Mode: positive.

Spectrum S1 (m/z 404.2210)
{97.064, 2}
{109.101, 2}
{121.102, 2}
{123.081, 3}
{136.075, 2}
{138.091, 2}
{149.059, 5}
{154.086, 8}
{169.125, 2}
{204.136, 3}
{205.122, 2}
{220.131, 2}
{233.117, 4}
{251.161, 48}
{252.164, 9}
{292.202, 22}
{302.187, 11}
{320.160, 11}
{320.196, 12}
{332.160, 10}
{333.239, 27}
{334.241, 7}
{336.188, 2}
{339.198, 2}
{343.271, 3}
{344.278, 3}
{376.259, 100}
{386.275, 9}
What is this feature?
Unassigned. Retention time: 9.9 min.

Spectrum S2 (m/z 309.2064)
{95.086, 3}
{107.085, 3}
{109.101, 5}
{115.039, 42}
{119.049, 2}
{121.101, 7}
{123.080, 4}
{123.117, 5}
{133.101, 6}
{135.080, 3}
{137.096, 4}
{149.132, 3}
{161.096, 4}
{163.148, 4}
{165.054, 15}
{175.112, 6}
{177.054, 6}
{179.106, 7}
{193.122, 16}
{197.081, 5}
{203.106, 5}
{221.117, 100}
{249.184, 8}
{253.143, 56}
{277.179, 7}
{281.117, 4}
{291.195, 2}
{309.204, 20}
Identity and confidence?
Ion formula C18H29O4+; adduct and structure open. Confidence 0.99. Retention time: 10.0 min.

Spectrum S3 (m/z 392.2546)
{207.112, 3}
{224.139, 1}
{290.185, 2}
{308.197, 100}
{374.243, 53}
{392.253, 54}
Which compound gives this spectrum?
Fragments: 374.243 C21H32N3O3+, 308.197 C16H26N3O3+. C21H34N3O4+; most likely C21H33N3O4 as [M+H]+. No structure assigned. Confidence 0.99. Retention time: 10.1 min.
Ranked candidates for C21H33N3O4 [M+H]+: CC(C)(C)C(=O)Nc1cc(NC(=O)C(C)(C)C)c(O)c(NC(=O)C(C)(C)C)c1 (in silico), p=0.04; CC(C)CC(=O)Nc1cc(NC(=O)CC(C)C)c(O)c(NC(=O)CC(C)C)c1 (in silico), p=0.04; CCCCC(=O)Nc1cc(NC(=O)CCCC)c(O)c(NC(=O)CCCC)c1 (in silico), p=0.03; other, p=0.89

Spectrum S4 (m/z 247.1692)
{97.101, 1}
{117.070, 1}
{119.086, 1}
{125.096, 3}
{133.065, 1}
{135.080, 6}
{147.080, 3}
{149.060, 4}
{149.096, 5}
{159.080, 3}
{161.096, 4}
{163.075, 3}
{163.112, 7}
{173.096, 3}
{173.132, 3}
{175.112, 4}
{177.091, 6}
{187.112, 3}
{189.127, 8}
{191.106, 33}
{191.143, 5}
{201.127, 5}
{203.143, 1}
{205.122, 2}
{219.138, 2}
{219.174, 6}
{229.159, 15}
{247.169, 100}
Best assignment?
Main product ions: 229.159 C16H21O+, 219.174 C15H23O+, 191.106 C12H15O2+, 189.127 C13H17O+, 177.091 C11H13O2+, 163.112 C11H15O+. C16H23O2+; most likely C16H22O2 as [M+H]+. No structure assigned. Confidence 0.84. Retention time: 10.2 min.

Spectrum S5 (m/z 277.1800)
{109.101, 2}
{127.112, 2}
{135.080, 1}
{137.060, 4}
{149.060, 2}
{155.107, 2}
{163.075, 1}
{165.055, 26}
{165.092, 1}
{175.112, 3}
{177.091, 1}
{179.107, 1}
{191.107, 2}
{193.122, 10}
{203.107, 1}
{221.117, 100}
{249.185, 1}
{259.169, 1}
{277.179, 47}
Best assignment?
Ion formula C17H25O3+; adduct and structure open. Confidence 1.00. Retention time: 10.5 min.

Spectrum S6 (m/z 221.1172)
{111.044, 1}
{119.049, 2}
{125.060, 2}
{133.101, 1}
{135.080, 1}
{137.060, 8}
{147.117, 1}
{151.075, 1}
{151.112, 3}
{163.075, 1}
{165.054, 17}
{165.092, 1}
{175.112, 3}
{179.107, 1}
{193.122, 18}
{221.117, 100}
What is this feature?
Main product ions: 193.122 C12H17O2+, 175.112 C12H15O+, 165.054 C9H9O3+, 137.060 C8H9O2+. Ion formula C13H17O3+; adduct and structure open. Confidence 1.00. Retention time: 10.6 min.

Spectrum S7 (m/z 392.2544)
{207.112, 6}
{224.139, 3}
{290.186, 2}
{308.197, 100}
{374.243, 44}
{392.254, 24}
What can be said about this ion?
C21H34N3O4+; most likely C21H33N3O4 as [M+H]+. No structure assigned. Confidence 0.99. Retention time: 11.1 min.
Ranked candidates for C21H33N3O4 [M+H]+: CC(C)(C)C(=O)Nc1cc(NC(=O)C(C)(C)C)c(O)c(NC(=O)C(C)(C)C)c1 (in silico), p=0.04; CC(C)CC(=O)Nc1cc(NC(=O)CC(C)C)c(O)c(NC(=O)CC(C)C)c1 (in silico), p=0.04; CCCCC(=O)Nc1cc(NC(=O)CCCC)c(O)c(NC(=O)CCCC)c1 (in silico), p=0.03; other, p=0.89

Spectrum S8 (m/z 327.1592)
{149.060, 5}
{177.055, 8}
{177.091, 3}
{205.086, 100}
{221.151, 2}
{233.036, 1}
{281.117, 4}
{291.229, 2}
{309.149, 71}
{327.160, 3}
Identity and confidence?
Peaks explained: 309.149 C20H21O3+, 205.086 C12H13O3+, 177.055 C10H9O3+. C20H23O4+; most likely C20H22O4 as [M+H]+. No structure assigned. Confidence 1.00. Retention time: 11.1 min.
Ranked candidates for C20H22O4 [M+H]+: CCOc1ccc(C(=O)CCC(=O)c2ccc(OCC)cc2)cc1 (in silico), p=0.21; other, p=0.79

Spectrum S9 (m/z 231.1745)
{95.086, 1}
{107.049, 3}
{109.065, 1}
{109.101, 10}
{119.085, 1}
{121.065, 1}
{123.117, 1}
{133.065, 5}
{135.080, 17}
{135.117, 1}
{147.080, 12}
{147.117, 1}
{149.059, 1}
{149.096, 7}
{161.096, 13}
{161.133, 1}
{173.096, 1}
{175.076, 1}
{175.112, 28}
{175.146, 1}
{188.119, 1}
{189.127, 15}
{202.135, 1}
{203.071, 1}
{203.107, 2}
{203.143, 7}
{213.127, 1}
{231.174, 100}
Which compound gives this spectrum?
Assigned ions: 189.127 C13H17O+, 175.112 C12H15O+, 135.080 C9H11O+. Ion formula C16H23O+; adduct and structure open. Confidence 0.99. Retention time: 11.8 min.

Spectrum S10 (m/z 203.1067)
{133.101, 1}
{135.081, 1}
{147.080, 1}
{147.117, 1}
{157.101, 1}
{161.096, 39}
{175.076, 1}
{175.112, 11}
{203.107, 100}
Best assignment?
Ion formula C13H15O2+; adduct and structure open. Confidence 1.00. Retention time: 12.0 min.

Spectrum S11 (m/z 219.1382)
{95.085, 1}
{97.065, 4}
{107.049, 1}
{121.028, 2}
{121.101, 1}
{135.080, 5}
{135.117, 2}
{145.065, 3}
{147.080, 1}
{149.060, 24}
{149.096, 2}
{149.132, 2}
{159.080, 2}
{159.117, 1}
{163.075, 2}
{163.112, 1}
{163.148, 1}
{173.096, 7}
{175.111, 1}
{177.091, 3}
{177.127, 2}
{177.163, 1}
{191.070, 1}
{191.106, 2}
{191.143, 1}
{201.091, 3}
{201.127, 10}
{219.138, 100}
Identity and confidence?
Ion formula C14H19O2+; adduct and structure open. Confidence 0.92. Retention time: 12.2 min.

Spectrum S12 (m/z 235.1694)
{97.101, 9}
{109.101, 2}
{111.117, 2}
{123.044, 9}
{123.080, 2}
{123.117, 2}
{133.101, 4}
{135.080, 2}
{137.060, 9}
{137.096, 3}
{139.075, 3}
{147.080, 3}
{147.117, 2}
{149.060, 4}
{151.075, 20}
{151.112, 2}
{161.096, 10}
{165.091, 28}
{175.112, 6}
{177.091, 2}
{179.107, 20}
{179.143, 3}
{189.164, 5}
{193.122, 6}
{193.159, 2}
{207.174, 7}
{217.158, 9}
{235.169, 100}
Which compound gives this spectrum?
C15H23O2+; most likely C15H22O2 as [M+H]+. No structure assigned. Confidence 0.94. Retention time: 13.1 min.

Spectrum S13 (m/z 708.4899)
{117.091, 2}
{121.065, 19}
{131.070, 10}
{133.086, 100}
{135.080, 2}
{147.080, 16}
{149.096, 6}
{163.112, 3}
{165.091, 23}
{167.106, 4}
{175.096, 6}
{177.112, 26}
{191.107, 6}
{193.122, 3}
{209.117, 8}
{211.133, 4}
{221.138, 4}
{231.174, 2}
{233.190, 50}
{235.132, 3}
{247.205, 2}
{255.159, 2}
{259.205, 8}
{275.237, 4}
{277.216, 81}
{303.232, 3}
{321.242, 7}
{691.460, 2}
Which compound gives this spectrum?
C36H70NO12+; most likely C36H66O12 as [M+NH4]+. No structure assigned. Confidence 0.90. Retention time: 13.6 min.
Ranked candidates for C36H66O12 [M+NH4]+: Octoxynol-11, CC(C)(C)CC(C)(C)c1ccc(OCCOCCOCCOCCOCCOCCOCCOCCOCCOCCOCCO)cc1, p=0.27; CCCCCCCCc1ccc(OCCOCCOCCOCCOCCOCCOCCOCCOCCOCCOCCO)cc1, p=0.20; other, p=0.53

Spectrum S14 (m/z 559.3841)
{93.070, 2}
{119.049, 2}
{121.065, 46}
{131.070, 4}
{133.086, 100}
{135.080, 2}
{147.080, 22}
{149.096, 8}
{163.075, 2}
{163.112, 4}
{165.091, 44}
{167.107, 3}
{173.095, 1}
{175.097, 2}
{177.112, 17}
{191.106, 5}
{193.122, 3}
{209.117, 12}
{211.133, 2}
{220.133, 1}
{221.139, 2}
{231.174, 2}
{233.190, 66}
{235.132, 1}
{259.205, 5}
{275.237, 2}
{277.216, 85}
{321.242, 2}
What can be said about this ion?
Level 3: related to the [M+H]+ ion of Nonoxynol-9, CCCCCCCCCc1ccc(OCCOCCOCCOCCOCCOCCOCCOCCOCCO)cc1, with -C3H6O (-58.0419 Da). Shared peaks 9, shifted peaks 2. Ion C30H55O9+, neutral C30H54O9. Treat the relationship as a lead only. Retention time: 14.4 min.

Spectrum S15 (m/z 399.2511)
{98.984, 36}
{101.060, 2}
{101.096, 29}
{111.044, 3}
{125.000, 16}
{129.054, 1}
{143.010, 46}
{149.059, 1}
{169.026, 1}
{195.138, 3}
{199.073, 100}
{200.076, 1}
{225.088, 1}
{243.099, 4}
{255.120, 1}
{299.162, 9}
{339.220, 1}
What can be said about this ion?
C18H39O7P, [M+H]+: Tri(butoxyethyl)phosphate or an isomer (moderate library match). O(CCOCCCC)P(=O)(OCCOCCCC)OCCOCCCC. Retention time: 14.9 min.

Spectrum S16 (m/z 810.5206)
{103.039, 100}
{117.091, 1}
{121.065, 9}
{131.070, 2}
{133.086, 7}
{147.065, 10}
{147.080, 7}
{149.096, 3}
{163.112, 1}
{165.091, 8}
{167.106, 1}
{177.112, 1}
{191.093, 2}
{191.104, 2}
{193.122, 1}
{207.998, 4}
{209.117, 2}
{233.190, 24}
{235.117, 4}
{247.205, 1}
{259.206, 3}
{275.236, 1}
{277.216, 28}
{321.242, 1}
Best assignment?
C40H76NO15+; most likely C40H72O15 as [M+NH4]+. No structure assigned. Confidence 0.98. Retention time: 15.0 min.
Ranked candidates for C40H72O15 [M+NH4]+: CCCCCCCCc1ccc(OCCOCCOCCOCCOCCOCCOCCOCCOCCOCCOCCOCCOCC(=O)O)cc1, p=0.25; CC(C)(C)CC(C)(C)c1ccc(OCCOCCOCCOCCOCCOCCOCCOCCOCCOCCOCCOCCOCC(=O)O)cc1 (in silico), p=0.13; other, p=0.62

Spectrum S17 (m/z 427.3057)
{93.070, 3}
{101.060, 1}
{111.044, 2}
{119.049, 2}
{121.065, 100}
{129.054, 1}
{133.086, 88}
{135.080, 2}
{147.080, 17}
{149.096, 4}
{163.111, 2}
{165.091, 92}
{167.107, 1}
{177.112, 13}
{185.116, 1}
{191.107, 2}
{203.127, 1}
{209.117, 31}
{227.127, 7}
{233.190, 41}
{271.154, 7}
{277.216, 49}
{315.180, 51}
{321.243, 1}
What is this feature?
C24H43O6+; most likely C24H42O6 as [M+H]+. No structure assigned. Likely class: Benzene and substituted derivatives. Confidence 1.00. Retention time: 15.2 min.
Ranked candidates for C24H42O6 [M+H]+: CC(C)(C)CC(C)(C)c1ccc(OCCOCCOCCOCCOCCO)cc1, p=0.52; CCCCCC(C)(C)c1ccc(OCCOCCOCCOCCOCCO)cc1, p=0.04; other, p=0.44

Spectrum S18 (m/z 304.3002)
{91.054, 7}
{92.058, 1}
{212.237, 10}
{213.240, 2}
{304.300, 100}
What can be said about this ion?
Fragments: 212.237 C14H30N+, 91.054 C7H7+. Benzododecinium, CCCCCCCCCCCC[N+](C)(C)Cc1ccccc1 or a close isomer (C21H38N, [M]+). Confidence 0.96. Retention time: 15.2 min.
Ranked candidates for C21H38N [M]+: Benzododecinium, CCCCCCCCCCCC[N+](C)(C)Cc1ccccc1, p=0.48; other, p=0.52

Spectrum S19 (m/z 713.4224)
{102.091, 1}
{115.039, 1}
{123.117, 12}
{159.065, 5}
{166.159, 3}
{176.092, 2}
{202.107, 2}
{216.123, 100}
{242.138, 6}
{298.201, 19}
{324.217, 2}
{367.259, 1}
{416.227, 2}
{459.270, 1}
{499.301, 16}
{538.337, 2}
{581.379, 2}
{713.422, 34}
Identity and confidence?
No confident match or formula. Retention time: 15.5 min.

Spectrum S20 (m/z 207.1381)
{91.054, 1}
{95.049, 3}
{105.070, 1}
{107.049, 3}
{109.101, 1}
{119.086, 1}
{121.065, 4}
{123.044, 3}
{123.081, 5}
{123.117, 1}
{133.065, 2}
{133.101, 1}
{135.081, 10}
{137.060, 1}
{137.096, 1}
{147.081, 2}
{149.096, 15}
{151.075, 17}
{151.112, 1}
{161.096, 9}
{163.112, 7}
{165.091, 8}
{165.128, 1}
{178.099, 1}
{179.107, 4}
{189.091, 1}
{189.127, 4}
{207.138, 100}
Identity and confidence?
Peaks explained: 165.091 C10H13O2+, 163.112 C11H15O+, 161.096 C11H13O+, 151.075 C9H11O2+, 149.096 C10H13O+, 135.081 C9H11O+. C13H19O2+; most likely C13H18O2 as [M+H]+. No structure assigned. Confidence 0.79. Retention time: 15.6 min.

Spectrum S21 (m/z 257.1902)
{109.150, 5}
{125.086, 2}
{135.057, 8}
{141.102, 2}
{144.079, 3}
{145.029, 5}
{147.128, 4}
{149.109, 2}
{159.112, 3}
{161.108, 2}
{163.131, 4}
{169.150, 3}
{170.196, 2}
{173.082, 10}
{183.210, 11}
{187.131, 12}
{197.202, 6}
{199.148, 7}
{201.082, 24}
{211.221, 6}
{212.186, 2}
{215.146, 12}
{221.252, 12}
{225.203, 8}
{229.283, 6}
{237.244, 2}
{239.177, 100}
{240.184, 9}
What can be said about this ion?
Unknown. Retention time: 16.3 min.

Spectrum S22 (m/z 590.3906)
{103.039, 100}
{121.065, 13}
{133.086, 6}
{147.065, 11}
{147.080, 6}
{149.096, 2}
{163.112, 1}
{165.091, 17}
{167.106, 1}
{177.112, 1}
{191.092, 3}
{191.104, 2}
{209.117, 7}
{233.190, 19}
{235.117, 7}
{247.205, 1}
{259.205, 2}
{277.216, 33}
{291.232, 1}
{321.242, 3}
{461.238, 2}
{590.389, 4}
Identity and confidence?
Main product ions: 277.216 C18H29O2+, 103.039 C4H7O3+. C30H56NO10+; most likely C30H52O10 as [M+NH4]+. No structure assigned. Likely class: Benzene and substituted derivatives. Confidence 0.98. Retention time: 16.4 min.
Ranked candidates for C30H52O10 [M+NH4]+: CC(C)(C)CC(C)(C)c1ccc(OCCOCCOCCOCCOCCOCCOCCOCC(=O)O)cc1 (in silico), p=0.20; CCCCCCCCc1ccc(OCCOCCOCCOCCOCCOCCOCCOCC(=O)O)cc1, p=0.08; other, p=0.72

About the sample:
Species: Homo sapiens
MS platform: LTQ Orbitrap Velos
Study design: Lipidomics of primary human lung fibroblasts infected with recombinant MERS coronavirus (icMERS-CoV) or mock-infected, sampled over a 0 to 48 h time course. The design aims to capture host lipid responses to infection.
Time: 36 h
Treatment: mock infection (control)
Material: primary lung fibroblasts
Method: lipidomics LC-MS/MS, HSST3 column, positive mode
Project: Primary human fibroblasts Lipidome response to an icMERS coronavirus (GNPS)
Keywords: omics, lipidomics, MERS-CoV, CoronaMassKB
